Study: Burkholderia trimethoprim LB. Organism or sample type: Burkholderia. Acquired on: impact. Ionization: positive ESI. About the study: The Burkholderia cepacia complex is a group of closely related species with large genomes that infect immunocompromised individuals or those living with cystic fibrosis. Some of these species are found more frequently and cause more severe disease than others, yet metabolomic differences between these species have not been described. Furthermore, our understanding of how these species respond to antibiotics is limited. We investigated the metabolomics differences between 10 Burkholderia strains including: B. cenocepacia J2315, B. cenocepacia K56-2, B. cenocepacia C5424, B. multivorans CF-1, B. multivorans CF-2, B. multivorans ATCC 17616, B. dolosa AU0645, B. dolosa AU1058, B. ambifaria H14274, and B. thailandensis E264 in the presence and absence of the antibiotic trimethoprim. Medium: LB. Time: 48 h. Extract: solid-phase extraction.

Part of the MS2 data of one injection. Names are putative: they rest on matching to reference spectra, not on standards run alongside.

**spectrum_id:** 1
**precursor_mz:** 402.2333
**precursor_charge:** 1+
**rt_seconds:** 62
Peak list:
(70.064,4) (C4H8N+)
(72.080,59) (C4H10N+)
(73.084,3)
(74.023,2)
(86.096,63) (C5H12N+)
(87.055,10) (C3H7N2O+)
(87.100,3)
(88.039,2)
(110.072,4) (C5H8N3+)
(116.032,3)
(129.101,36) (C6H13N2O+)
(133.060,75) (C4H9N2O3+)
(134.063,3)
(136.060,4) (C4H10NO4+)
(143.117,10) (C7H15N2O+)
(157.096,7) (C7H13N2O2+)
(171.112,33) (C8H15N2O2+)
(172.114,2)
(210.077,3) (C11H8N5+)
(215.103,4) (C9H15N2O4+)
(225.159,11) (C12H21N2O2+)
(232.128,39) (C9H18N3O4+)
(233.131,2)
(242.186,7) (C12H24N3O2+)
(246.144,2)
(270.180,59) (C13H24N3O3+)
(271.183,8)
(289.150,19) (C11H21N4O5+)
(290.153,3)
(384.222,2)
(385.207,11) (C17H29N4O6+)
(386.210,2)
(402.234,100) (precursor)
//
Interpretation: Ion C17H32N5O6+, likely [M+H]+ of C17H31N5O6; structure open. Class: Polypeptides. Estimated probability 0.97.
Chance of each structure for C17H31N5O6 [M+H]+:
- CCC(C)C(N)C(=O)NCC(=O)NC(C(=O)NC(CC(N)=O)C(=O)O)C(C)C (in silico), p=0.10
- CC(C)CC(N)C(=O)NCC(=O)NC(C(=O)NC(CC(N)=O)C(=O)O)C(C)C (in silico), p=0.06
- none of these, p=0.84

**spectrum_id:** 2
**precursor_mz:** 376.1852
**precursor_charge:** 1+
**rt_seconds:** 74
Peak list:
(70.065,96) (C4H8N+)
(71.068,5)
(91.054,3)
(116.070,48) (C5H10NO2+)
(117.073,2)
(119.048,3)
(136.075,67) (C8H10NO+)
(137.078,5)
(233.128,74) (C13H17N2O2+)
(234.131,11)
(261.123,100) (C14H17N2O3+)
(262.126,15)
(279.134,16) (C14H19N2O4+)
(280.136,3)
(376.186,35) (precursor)
//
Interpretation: Ion C19H26N3O5+, likely [M+H]+ of C19H25N3O5; structure open. Estimated probability 1.00.
Chance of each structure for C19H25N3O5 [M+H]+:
- Pro-Tyr-Pro, O=C(NC(Cc1ccc(O)cc1)C(=O)N1CCCC1C(=O)O)C1CCCN1, p=0.46
- Tyr-Pro-Pro, NC(Cc1ccc(O)cc1)C(=O)N1CCCC1C(=O)N1CCCC1C(=O)O, p=0.06
- none of these, p=0.48

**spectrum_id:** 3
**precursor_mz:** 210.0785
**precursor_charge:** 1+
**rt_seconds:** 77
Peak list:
(70.065,9) (C4H8N+)
(86.096,5) (C5H12N+)
(88.075,3) (C4H10NO+ (piece *N1CCOCC1))
(98.060,4) (C5H8NO+)
(100.075,5) (C5H10NO+ methylene-morpholinium)
(114.090,2) (C6H12NO+ (piece *CCN1CCOCC1))
(123.011,8) (C3H7O3S+)
(138.127,3)
(154.073,4)
(183.148,5)
(210.079,100) (precursor)
//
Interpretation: Best structure, with high confidence: 3[N-Morpholino]propane sulfonic acid, O=S(=O)(O)CCCN1CCOCC1 (C7H15NO4S, [M+H]+). Class: Oxazinanes. Estimated probability 0.93.
Chance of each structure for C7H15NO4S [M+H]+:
- 3[N-Morpholino]propane sulfonic acid, O=S(=O)(O)CCCN1CCOCC1, p=0.93
- none of these, p=0.07

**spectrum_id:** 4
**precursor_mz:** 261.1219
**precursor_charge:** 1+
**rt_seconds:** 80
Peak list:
(70.065,19) (C4H8N+)
(77.038,1)
(84.081,1)
(91.054,6) (C7H7+)
(96.044,1)
(98.060,9) (C5H8NO+)
(103.054,2)
(107.049,49) (C7H7O+)
(108.052,4)
(113.070,6) (C5H9N2O+)
(116.070,10)
(119.049,5) (C8H7O+)
(120.080,18)
(121.063,1)
(121.083,1)
(130.065,1)
(136.075,42) (C8H10NO+)
(137.078,4)
(147.043,4) (C9H7O2+)
(153.066,1) (C7H9N2O2+)
(154.073,13) (C7H10N2O2+•)
(155.081,12) (C7H11N2O2+)
(174.054,1)
(188.106,2) (C12H14NO+)
(190.134,1)
(218.165,2)
(231.111,1)
(233.127,5) (C13H17N2O2+)
(259.113,2)
(261.123,100) (precursor)
//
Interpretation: Formula C14H16N2O3, ion [M+H]+. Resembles cyclo(tyrosyl-prolyl) (c1cc(O)ccc1CC1N=C(O)C2CCCN2C1=O) but not peak for peak; possibly an isomer. Compound class: Organic acids and derivatives / Carboxylic acids and derivatives.

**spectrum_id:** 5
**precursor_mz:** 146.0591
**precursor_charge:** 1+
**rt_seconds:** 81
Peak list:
(77.038,6) (C6H5+)
(84.080,7)
(91.054,12) (C7H7+)
(104.050,3) (C7H6N+)
(117.056,5) (C8H7N+•)
(118.064,5) (C8H8N+)
(128.049,4) (C9H6N+)
(144.080,3)
(146.060,100) (precursor)
//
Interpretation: Composition C9H8NO+; not identified further. Class: Quinolines and derivatives. Estimated probability 1.00.

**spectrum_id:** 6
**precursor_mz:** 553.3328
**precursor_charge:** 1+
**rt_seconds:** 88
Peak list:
(70.065,34) (C4H8N+)
(86.096,11) (C5H12N+)
(110.071,9) (C5H8N3+)
(147.076,25) (C5H11N2O3+)
(169.133,5) (C9H17N2O+)
(183.148,21) (C10H19N2O+)
(210.080,13)
(211.144,24) (C11H19N2O2+)
(212.103,6) (C9H14N3O3+)
(229.155,27) (C11H21N2O3+)
(244.128,62) (C10H18N3O4+)
(259.108,7) (C14H15N2O3+)
(291.145,35) (C14H19N4O3+)
(292.147,8)
(553.334,100) (precursor)
//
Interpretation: Composition C26H45N6O7+; not identified further. Estimated probability 0.94.

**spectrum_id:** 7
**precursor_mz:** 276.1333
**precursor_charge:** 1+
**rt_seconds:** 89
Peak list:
(70.064,6) (C4H8N+)
(84.044,25) (C4H6NO+)
(86.096,4)
(91.054,2)
(103.053,5) (C8H7+)
(110.071,4)
(120.080,100) (C8H10N+)
(121.084,7)
(147.091,10) (C9H11N2+)
(186.091,6) (C12H12NO+)
(197.126,3)
(231.112,24) (C13H15N2O2+)
(232.115,3)
(257.105,2)
(259.107,50) (C14H15N2O3+)
(260.109,8)
(276.133,5) (precursor)
//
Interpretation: Composition C14H18N3O3+; not identified further. Class: Carboxylic acids and derivatives. Estimated probability 1.00.
Chance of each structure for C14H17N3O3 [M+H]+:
- Cyclo(S-Phe-S-Gln), NC(=O)CCC1NC(=O)C(Cc2ccccc2)NC1=O, p=0.30
- none of these, p=0.70

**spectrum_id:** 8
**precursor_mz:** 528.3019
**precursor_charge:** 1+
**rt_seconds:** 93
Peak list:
(70.065,44) (C4H8N+)
(86.096,7) (C5H12N+)
(171.114,9)
(183.149,77) (C10H19N2O+)
(199.107,6) (C9H15N2O3+)
(210.078,6)
(211.144,32) (C11H19N2O2+)
(217.118,54) (C9H17N2O4+)
(312.191,26) (C15H26N3O4+)
(318.166,21) (C13H24N3O6+)
(528.301,100) (precursor)
//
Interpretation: Ion C24H42N5O8+, likely [M+H]+ of C24H41N5O8; structure open. Class: Polypeptides. Estimated probability 0.97.
Chance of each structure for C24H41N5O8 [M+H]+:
- CCC(C)C(NC(=O)C1CCCN1)C(=O)NC(C(=O)N1CCCC1C(=O)NC(C(=O)O)C(C)O)C(C)O (in silico), p=0.07
- CC(C)CC(NC(=O)C1CCCN1)C(=O)NC(C(=O)N1CCCC1C(=O)NC(C(=O)O)C(C)O)C(C)O (in silico), p=0.03
- none of these, p=0.90

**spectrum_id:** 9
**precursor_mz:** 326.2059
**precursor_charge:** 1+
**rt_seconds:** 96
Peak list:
(70.065,100) (C4H8N+)
(71.068,5)
(72.080,5) (C4H10N+)
(86.096,16) (C5H12N+)
(98.060,2)
(116.070,36) (C5H10NO2+)
(169.132,2)
(183.149,50) (C10H19N2O+)
(184.152,6)
(185.162,2)
(197.128,4) (C10H17N2O2+)
(211.143,71) (C11H19N2O2+)
(212.147,10)
(213.158,3)
(215.138,6) (C10H19N2O3+)
(229.154,38) (C11H21N2O3+)
(230.157,3)
(326.206,27) (precursor)
//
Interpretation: Ion C16H28N3O4+, likely [M+H]+ of C16H27N3O4; structure open. Class: Carboxylic acids and derivatives. Estimated probability 0.99.
Chance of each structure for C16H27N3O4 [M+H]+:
- Pro-Leu-Pro, CC(C)CC(NC(=O)C1CCCN1)C(=O)N1CCCC1C(=O)O, p=0.21
- Pro-Ile-Pro, CCC(C)C(NC(=O)C1CCCN1)C(=O)N1CCCC1C(=O)O, p=0.18
- none of these, p=0.61

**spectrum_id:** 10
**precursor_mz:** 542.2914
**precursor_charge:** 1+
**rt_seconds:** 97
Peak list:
(70.064,16) (C4H8N+)
(84.044,4) (C4H6NO+)
(86.096,10) (C5H12N+)
(101.071,3)
(113.071,2)
(130.049,6) (C5H8NO3+)
(140.081,4) (C6H10N3O+)
(141.065,4) (C6H9N2O2+)
(147.076,30) (C5H11N2O3+)
(148.080,2)
(158.091,9) (C6H12N3O2+)
(168.076,11) (C7H10N3O2+)
(169.061,3)
(186.087,17) (C7H12N3O3+)
(210.079,6)
(227.102,6)
(236.138,4) (C12H18N3O2+)
(244.128,100) (C10H18N3O4+)
(245.133,9)
(282.145,7)
(283.104,18)
(299.070,5)
(299.171,7)
(317.081,5)
(345.073,5)
(524.281,4)
(542.292,43) (precursor)
//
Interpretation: Ion C23H40N7O8+, likely [M+H]+ of C23H39N7O8; structure open. Class: Polypeptides. Estimated probability 1.00.
Chance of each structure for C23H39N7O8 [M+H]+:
- CC(C)CC(NC(=O)CNC(=O)C(N)CCC(N)=O)C(=O)N1CCCC1C(=O)NC(CCC(N)=O)C(=O)O (in silico), p=0.10
- CCC(C)C(NC(=O)CNC(=O)C(N)CCC(N)=O)C(=O)N1CCCC1C(=O)NC(CCC(N)=O)C(=O)O (in silico), p=0.03
- none of these, p=0.87

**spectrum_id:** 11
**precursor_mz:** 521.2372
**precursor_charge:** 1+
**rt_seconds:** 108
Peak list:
(70.065,7) (C4H8N+)
(107.048,3)
(136.075,14) (C8H10NO+)
(155.081,5) (C7H11N2O2+)
(261.122,100) (C14H17N2O3+)
(262.126,13)
(263.137,3)
//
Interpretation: Composition C28H33N4O6+; not identified further. Class: Carboxylic acids and derivatives. Estimated probability 1.00.

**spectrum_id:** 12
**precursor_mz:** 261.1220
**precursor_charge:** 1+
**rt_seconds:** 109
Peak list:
(70.065,19) (C4H8N+ pyrrolinium (proline/pyrrolidine immonium))
(71.068,1)
(77.038,1)
(91.054,5) (C7H7+ benzyl/tropylium)
(96.044,1)
(98.059,8) (C5H8NO+)
(107.049,50) (C7H7O+ hydroxybenzyl)
(108.052,4)
(113.071,7) (C5H9N2O+)
(116.070,6)
(119.048,6) (C8H7O+)
(120.080,9)
(136.075,39) (C8H10NO+ tyrosine immonium)
(137.077,3)
(147.043,3) (C9H7O2+)
(153.065,2) (C7H9N2O2+ (piece *C1N=C(O)C2CCCN2C1=O))
(154.073,16) (C7H10N2O2+•)
(155.081,11) (C7H11N2O2+ (piece *C1N=C(O)C2CCCN2C1=O))
(188.106,2) (C12H14NO+)
(233.127,5) (C13H17N2O2+)
(261.123,100) (precursor)
//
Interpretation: Putatively cyclo(tyrosyl-prolyl) (C14H16N2O3, [M+H]+): C(c1ccc(O)cc1)C1N=C(O)C2CCCN2C1=O. Compound class: Organic acids and derivatives > Carboxylic acids and derivatives.

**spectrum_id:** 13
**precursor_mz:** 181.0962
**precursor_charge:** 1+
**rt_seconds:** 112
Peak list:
(70.064,13) (C4H8N+)
(121.064,17) (C8H9O+)
(125.070,31) (C6H9N2O+)
(155.117,12)
(181.096,100) (precursor)
//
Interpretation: Composition C9H13N2O2+; not identified further. Possibly formed in the source. Estimated probability 0.98.

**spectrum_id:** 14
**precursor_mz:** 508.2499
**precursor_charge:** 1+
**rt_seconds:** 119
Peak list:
(83.060,3)
(86.096,14) (C5H12N+)
(93.044,2)
(110.071,100) (C5H8N3+)
(111.074,6)
(138.066,2)
(156.077,3)
(166.061,2)
(181.107,4)
(209.102,5)
(227.114,12) (C9H15N4O3+)
(314.170,2)
(391.208,4)
(508.251,81) (precursor)
//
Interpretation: Ion C22H34N7O7+, likely [M+H]+ of C22H33N7O7; structure open. Class: Polypeptides. Estimated probability 0.96.
Chance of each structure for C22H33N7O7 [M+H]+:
- CCC(C)C(NC(=O)CNC(=O)C1CCC(=O)N1)C(=O)NC(Cc1cnc[nH]1)C(=O)NC(C)C(=O)O (in silico), p=0.21
- none of these, p=0.79

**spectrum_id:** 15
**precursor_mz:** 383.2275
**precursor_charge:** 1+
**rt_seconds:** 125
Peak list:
(70.064,62) (C4H8N+)
(71.068,3)
(84.044,4) (C4H6NO+)
(86.096,2)
(101.070,3) (C4H9N2O+)
(110.071,13) (C5H8N3+)
(127.086,33) (C6H11N2O+)
(128.089,2)
(155.081,24) (C7H11N2O2+)
(156.083,2)
(183.148,4) (C10H19N2O+)
(215.138,1)
(217.117,3) (C9H17N2O4+)
(229.154,57) (C11H21N2O3+)
(230.156,7)
(235.118,1)
(252.134,2)
(266.123,3)
(269.151,1)
(270.143,2)
(286.175,18) (C13H24N3O4+)
(287.179,2)
(296.159,1)
(337.222,3) (C17H29N4O3+)
(363.176,2)
(365.217,2)
(378.867,2)
(383.228,100) (precursor)
//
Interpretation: Ion C18H31N4O5+, likely [M+H]+ of C18H30N4O5; structure open. Class: Polypeptides. Estimated probability 0.99.
Chance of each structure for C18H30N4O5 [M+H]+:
- CCC(C)C(NC(=O)C1CCCN1C(=O)CNC(=O)C1CCCN1)C(=O)O (in silico), p=0.13
- CC(C)CC(NC(=O)C1CCCN1C(=O)CNC(=O)C1CCCN1)C(=O)O (in silico), p=0.05
- none of these, p=0.82

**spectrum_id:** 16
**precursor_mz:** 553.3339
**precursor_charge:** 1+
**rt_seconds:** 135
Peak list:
(70.065,30) (C4H8N+)
(86.096,6) (C5H12N+)
(147.076,29) (C5H11N2O3+)
(183.150,21)
(195.076,5) (C9H11N2O3+)
(211.144,20) (C11H19N2O2+)
(212.102,8) (C9H14N3O3+)
(229.155,21) (C11H21N2O3+)
(244.129,56) (C10H18N3O4+)
(291.146,47)
(292.148,8)
(553.335,100) (precursor)
//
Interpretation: Composition C26H45N6O7+; not identified further. Estimated probability 0.94.

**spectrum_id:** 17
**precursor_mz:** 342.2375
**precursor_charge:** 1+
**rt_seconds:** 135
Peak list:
(70.065,92) (C4H8N+)
(84.081,7) (C5H10N+)
(86.096,35) (C5H12N+)
(129.102,5) (C6H13N2O+)
(183.149,16) (C10H19N2O+)
(211.144,20) (C11H19N2O2+)
(229.155,100) (C11H21N2O3+)
(230.158,11)
(342.239,58) (precursor)
//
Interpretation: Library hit: diprotin A; C17H31N3O4; [M+H]+; CCC(C)C(N)C(=O)N1CCCC1C(=O)NC(C(=O)O)C(C)CC. No standard was run, so an isomer is possible. Class: Carboxylic acids and derivatives.

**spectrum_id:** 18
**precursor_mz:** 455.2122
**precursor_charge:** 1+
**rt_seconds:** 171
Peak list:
(70.065,28) (C4H8N+)
(84.044,9) (C4H6NO+)
(102.055,3)
(167.080,3)
(169.133,4) (C9H17N2O+)
(181.096,5) (C9H13N2O2+)
(195.075,3)
(211.143,3)
(215.139,100) (C10H19N2O3+)
(216.142,10)
(229.101,3)
(241.080,2)
(338.134,4)
(455.215,9) (precursor)
//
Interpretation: Ion C20H31N4O8+, likely [M+H]+ of C20H30N4O8; structure open. Estimated probability 0.94.
Chance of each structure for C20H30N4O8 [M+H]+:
- CC(C)C(NC(=O)C1CCCN1C(=O)C(CCC(=O)O)NC(=O)C1CCC(=O)N1)C(=O)O (in silico), p=0.20
- none of these, p=0.80
